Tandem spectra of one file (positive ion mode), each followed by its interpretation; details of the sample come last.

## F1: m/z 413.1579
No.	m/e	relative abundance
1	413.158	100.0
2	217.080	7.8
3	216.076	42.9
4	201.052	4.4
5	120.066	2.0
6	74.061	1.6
Ion C21H26NaO7+, likely [M+Na]+ of C21H26O7; structure open. (p = 0.97). Retention time: 17.0 min.
Candidates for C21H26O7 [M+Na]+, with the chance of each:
C=CCc1cc(OC)c(OC(CO)C(O)c2ccc(O)c(OC)c2)c(OC)c1 (in silico), p=7%
C=CCc1cc(OC)c(OC(C)C(O)c2cc(O)c(O)c(OC)c2)c(OC)c1 (in silico), p=6%
not listed, p=87%

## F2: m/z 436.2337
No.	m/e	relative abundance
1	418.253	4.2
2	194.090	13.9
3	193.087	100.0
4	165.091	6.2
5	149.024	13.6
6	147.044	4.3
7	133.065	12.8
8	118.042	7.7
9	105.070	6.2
Ion C23H34NO7+, likely [M+NH4]+ of C23H30O7; structure open. (p = 1.00). Retention time: 17.1 min.
Candidates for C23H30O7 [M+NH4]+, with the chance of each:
C=CCc1cc(OC)c(OC(C)C(O)c2cc(OC)c(OC)c(OC)c2)c(OC)c1, p=25%
C=CCc1cc(OC)c(OC(C)C(OC)c2cc(OC)c(O)c(OC)c2)c(OC)c1 (in silico), p=9%
not listed, p=66%

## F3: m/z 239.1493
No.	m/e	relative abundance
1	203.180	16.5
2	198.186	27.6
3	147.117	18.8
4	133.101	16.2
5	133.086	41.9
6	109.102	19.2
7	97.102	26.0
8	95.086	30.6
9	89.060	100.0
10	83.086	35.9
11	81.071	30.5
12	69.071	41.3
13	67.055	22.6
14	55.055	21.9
Main product ions: 133.086 C6H13O3+, 89.060 C4H9O2+. Ion C10H23O6+, likely [M+H]+ of C10H22O6; structure open. (p = 0.99). Retention time: 17.1 min.
Candidates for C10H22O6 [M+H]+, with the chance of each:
pentaethylene glycol, OCCOCCOCCOCCOCCO, p=27%
not listed, p=73%

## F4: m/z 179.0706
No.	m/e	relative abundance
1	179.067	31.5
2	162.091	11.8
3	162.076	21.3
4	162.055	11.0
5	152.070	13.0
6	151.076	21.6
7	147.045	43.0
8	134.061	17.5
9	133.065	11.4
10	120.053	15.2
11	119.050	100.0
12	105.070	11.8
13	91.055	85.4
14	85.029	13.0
Composition C10H11O3+; not identified further. (p = 1.00). Retention time: 17.1 min.

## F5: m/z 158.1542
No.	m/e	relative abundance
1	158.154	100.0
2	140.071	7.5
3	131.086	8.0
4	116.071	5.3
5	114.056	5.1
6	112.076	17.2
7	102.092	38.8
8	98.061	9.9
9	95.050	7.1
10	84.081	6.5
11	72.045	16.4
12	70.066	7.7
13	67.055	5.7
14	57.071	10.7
Ion C9H20NO+, likely [M+H]+ of C9H19NO; structure open. (p = 0.95). Retention time: 17.1 min.

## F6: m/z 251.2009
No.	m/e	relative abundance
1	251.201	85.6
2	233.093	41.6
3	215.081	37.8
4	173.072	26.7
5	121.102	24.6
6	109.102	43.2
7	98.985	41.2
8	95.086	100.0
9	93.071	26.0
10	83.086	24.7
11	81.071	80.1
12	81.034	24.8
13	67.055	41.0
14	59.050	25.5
Fragments: 95.086 C7H11+, 81.071 C6H9+. Composition C16H27O2+; not identified further. (p = 1.00). Retention time: 17.1 min.

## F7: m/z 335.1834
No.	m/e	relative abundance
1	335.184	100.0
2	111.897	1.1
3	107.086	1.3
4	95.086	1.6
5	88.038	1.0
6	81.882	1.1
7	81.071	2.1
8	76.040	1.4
Composition C17H28NaO5+; not identified further. Another ion of the same compound would help confirm this. (p = 0.97). Retention time: 17.1 min.

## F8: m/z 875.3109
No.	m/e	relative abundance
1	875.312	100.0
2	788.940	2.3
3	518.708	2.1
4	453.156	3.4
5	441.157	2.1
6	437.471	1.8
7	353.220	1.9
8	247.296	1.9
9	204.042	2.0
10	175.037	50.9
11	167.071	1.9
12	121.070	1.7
No annotation. Retention time: 17.1 min.

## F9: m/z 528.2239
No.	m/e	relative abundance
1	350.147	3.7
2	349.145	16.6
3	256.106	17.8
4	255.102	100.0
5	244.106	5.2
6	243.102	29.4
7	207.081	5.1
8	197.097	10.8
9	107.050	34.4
Fragment formulas: 255.102 C16H15O3+, 107.050 C7H7O+. Ion C28H34NO9+, likely [M+NH4]+ of C28H30O9; structure open. (p = 0.99). Retention time: 17.2 min.

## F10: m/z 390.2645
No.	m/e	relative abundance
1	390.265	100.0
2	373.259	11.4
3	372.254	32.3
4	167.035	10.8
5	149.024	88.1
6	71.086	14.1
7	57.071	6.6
Composition C23H36NO4+; not identified further. (p = 1.00). Retention time: 17.2 min.

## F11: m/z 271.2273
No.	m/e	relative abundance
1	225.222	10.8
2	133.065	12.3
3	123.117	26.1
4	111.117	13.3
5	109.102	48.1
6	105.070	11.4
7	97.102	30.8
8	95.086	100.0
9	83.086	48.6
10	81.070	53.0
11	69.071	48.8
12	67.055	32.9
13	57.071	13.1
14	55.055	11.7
Fragment formulas: 95.086 C7H11+, 81.070 C6H9+, 69.071 C5H9+. Composition C16H31O3+; not identified further. (p = 0.99). Retention time: 17.2 min.

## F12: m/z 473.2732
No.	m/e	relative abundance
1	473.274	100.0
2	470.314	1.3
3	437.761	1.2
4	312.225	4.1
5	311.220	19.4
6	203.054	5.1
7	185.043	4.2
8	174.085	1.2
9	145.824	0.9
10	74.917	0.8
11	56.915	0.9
Ion C22H42NaO9+, likely [M+Na]+ of C22H42O9; structure open. (p = 0.98). Retention time: 17.2 min.

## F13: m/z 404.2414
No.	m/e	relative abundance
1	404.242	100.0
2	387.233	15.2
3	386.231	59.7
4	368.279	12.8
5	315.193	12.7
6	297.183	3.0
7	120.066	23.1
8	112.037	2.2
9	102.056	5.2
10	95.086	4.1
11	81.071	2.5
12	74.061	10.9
Ion C21H35NNaO5+, likely [M+Na]+ of C21H35NO5; structure open. (p = 0.99). Retention time: 17.2 min.

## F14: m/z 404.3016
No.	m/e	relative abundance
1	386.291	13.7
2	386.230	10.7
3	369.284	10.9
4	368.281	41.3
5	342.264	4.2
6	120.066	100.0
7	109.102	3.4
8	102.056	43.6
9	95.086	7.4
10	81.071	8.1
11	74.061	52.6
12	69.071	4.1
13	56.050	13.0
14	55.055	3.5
Ion C21H42NO6+, likely [M+H]+ of C21H41NO6; structure open. (p = 0.99). Retention time: 17.2 min.

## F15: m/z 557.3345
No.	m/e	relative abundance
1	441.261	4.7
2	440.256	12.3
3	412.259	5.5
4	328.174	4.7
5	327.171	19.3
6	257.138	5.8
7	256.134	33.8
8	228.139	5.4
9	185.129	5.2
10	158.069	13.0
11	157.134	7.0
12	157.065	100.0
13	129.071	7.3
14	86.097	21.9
Ion C30H45N4O6+, likely [M+H]+ of C30H44N4O6; structure open. Likely class: Carboxylic acids and derivatives. (p = 0.95). Retention time: 17.3 min.
Candidates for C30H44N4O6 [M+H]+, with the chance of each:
Turnagainolide B, CCC(C)C1NC(=O)C(C)NC(=O)C(C(C)C)NC(=O)CC(C=Cc2ccccc2)OC(=O)C(C(C)C)NC1=O, p=30%
CCC(C)C(NC(=O)C(C)NC(=O)C(NC(=O)C=CC=Cc1ccccc1)C(C)C)C(=O)NC(C(=O)O)C(C)C (in silico), p=8%
not listed, p=62%

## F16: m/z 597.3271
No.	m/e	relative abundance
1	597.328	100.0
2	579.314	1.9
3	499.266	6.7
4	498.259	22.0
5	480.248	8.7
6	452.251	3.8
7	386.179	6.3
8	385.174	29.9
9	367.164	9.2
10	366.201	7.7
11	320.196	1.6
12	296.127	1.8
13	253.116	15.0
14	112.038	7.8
Fragment formulas: 498.259 C25H37N3NaO6+, 253.116 C7H17N4O6+, 112.038 C3H7NNaO2+. Ion C30H46N4NaO7+, likely [M+Na]+ of C30H46N4O7; structure open. (p = 0.98). Retention time: 17.3 min.

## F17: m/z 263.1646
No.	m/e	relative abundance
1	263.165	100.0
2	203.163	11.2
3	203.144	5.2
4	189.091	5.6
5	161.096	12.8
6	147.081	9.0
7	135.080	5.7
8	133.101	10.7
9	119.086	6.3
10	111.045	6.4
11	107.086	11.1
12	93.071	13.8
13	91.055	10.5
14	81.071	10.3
Composition C16H23O3+; not identified further. (p = 1.00). Retention time: 17.3 min.

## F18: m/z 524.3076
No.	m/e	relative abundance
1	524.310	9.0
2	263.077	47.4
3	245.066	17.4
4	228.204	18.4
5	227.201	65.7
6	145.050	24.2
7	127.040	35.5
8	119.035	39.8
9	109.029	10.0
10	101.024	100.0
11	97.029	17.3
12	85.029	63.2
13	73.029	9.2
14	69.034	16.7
Main product ions: 227.201 C14H27O2+, 101.024 C4H5O3+. Ion C24H46NO11+, likely [M+NH4]+ of C24H42O11; structure open. Likely class: Saccharolipids. (p = 0.99). Retention time: 17.4 min.

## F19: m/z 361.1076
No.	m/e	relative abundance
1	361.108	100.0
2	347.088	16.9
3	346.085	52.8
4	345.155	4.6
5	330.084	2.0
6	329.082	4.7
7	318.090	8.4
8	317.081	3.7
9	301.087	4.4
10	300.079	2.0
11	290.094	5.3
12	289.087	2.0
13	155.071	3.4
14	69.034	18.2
Assigned ions: 329.082 C21H13O4+, 69.034 C4H5O+. Composition C22H17O5+; not identified further. (p = 0.98). Retention time: 17.5 min.
Candidates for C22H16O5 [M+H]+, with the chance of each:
latinone, COC1=CC(=O)c2cc(-c3ccccc3)c3cc(O)c(OC)cc3c2C1=O, p=12%
COc1ccc(C=C2c3cccc(O)c3C(=O)c3c(O)cccc32)cc1O, p=4%
not listed, p=84%

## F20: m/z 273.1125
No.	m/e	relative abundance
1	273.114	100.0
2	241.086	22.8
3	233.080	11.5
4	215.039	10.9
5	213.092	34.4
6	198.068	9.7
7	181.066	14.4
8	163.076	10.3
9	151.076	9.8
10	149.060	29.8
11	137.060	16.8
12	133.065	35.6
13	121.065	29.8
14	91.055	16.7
Composition C16H17O4+; not identified further. Likely class: Stilbenes. (p = 1.00). Retention time: 17.5 min.

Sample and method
Source: Cyrtopodium glutiniferum
Instrument: Q Exactive Plus
Preparation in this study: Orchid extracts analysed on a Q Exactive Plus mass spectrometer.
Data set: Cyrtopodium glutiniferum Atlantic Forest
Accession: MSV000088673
